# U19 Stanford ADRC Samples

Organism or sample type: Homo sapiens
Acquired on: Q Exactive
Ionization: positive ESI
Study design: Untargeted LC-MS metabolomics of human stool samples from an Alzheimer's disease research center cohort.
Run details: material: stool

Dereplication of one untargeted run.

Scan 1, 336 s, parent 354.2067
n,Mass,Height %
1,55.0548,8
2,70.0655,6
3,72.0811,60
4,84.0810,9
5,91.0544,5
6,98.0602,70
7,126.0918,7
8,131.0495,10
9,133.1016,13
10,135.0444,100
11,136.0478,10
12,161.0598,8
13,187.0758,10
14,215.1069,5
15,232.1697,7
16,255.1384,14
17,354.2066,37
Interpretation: The ion is C22H28NO3+. Likely class: Benzodioxoles. Confidence 1.00.

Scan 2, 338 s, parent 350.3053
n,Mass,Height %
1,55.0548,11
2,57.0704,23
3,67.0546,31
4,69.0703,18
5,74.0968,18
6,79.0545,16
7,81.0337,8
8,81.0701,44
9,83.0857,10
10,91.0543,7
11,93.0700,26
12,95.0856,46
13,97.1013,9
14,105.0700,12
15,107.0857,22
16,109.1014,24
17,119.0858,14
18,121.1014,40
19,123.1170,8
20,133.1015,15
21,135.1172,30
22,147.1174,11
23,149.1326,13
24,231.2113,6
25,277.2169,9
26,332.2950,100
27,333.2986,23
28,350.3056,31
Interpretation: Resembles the [M+H-H2O]+ spectrum of FA 16:1 (m/z 237.2213); the precursor differs by +C6H11NO. That gives C22H40NO2+. Treat the relationship as a lead only.

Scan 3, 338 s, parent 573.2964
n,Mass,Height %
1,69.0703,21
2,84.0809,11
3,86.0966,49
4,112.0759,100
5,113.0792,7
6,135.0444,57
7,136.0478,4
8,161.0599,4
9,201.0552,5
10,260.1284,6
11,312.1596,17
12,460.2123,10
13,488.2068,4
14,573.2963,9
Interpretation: C34H41N2O6+; most likely C34H40N2O6 as [M+H]+. No structure assigned. Confidence 0.99.
Candidates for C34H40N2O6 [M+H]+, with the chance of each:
30% O=C(C1C=CC(c2ccc3c(c2)OCO3)C(C(=O)N2CCCCC2)C1CCc1ccc2c(c1)OCO2)N1CCCCC1
11% O=C(C=CC1C(CCc2ccc3c(c2)OCO3)C(C(=O)N2CCCCC2)C1c1ccc2c(c1)OCO2)N1CCCCC1
59% not listed

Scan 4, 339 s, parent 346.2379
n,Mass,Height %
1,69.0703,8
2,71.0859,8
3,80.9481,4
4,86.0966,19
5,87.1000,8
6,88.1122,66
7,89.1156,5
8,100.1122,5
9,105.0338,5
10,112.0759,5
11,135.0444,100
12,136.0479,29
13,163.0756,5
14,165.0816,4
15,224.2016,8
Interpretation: C21H32NO3+; most likely C21H31NO3 as [M+H]+. No structure assigned. Likely class: Benzodioxoles. Confidence 0.94.
Candidates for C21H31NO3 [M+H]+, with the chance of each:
5% CCC(C)CNC(=O)CCCCCCC=Cc1ccc2c(c1)OCO2 (in silico)
5% CC(C)CCNC(=O)CCCCCCC=Cc1ccc2c(c1)OCO2 (in silico)
90% not listed

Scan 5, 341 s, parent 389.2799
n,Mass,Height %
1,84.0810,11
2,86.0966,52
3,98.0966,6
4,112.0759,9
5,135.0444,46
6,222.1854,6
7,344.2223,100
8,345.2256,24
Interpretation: C23H37N2O3+; most likely C23H33NO3 as [M+NH4]+. No structure assigned. Likely class: Benzodioxoles. Confidence 0.94.
Candidates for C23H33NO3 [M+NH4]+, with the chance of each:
21% 11-(1,3-benzodioxol-5-yl)-1-piperidin-1-ylundec-10-en-1-one, O=C(CCCCCCCCC=Cc1ccc2c(c1)OCO2)N1CCCCC1 (in silico)
79% not listed
